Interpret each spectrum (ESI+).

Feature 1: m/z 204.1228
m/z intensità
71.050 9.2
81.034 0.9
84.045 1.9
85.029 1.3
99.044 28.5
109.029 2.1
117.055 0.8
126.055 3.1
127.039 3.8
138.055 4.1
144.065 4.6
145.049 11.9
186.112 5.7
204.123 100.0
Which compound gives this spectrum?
Ion formula C9H18NO4+; adduct and structure open. (p = 1.00). Retention 1.3 min.

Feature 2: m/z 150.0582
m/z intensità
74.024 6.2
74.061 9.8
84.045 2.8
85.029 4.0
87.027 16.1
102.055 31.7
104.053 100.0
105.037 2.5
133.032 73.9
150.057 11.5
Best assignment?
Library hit: Methionine; C5H11NO2S; [M+H]+; CSCCC(N)C(=O)O. Class: Carboxylic acids and derivatives. Retention 1.3 min.

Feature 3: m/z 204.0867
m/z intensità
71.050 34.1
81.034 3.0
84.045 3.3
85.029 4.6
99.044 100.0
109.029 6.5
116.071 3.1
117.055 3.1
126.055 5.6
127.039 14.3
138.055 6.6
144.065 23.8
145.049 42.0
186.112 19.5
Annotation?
Ion formula C8H14NO5+; adduct and structure open. (p = 1.00). Retention 1.4 min.

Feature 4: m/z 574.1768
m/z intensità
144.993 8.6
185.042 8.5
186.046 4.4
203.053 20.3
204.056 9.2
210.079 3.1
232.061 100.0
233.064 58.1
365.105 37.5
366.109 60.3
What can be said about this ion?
No confident match or formula. Retention 1.4 min.

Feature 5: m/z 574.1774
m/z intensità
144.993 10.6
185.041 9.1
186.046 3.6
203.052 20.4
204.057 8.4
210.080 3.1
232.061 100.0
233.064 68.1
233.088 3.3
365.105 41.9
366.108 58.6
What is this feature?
No confident match or formula. Retention 1.4 min.

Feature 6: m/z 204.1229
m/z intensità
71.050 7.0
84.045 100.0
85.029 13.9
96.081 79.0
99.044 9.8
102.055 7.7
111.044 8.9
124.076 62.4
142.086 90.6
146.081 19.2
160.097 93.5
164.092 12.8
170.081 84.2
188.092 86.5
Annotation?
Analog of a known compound (CC(CO)NC(CCC(=O)O)C(=O)O); mass difference -1.9793, +CH2 -O. Formula C9H17NO4, [M+H]+. The link is tentative. Retention 1.4 min.

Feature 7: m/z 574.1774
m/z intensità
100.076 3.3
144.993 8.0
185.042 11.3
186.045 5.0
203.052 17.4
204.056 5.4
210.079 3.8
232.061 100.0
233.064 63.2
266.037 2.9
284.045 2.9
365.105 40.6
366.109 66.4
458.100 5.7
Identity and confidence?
Not annotated. Retention 1.5 min.

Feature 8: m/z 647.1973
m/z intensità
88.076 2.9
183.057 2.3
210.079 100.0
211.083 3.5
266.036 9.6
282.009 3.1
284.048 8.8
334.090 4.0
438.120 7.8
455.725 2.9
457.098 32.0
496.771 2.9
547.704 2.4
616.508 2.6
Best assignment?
Unknown. Retention 1.5 min.

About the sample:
Species named by the depositors: Streptomyces
Mass spectrometer: Q Exactive
Genotype: wild type
Extract: methanol
Medium: MYM
Dataset: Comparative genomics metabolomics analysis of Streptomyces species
Tags: Clavulanic acid, Streptomyces, Microbial metabolomics
MassIVE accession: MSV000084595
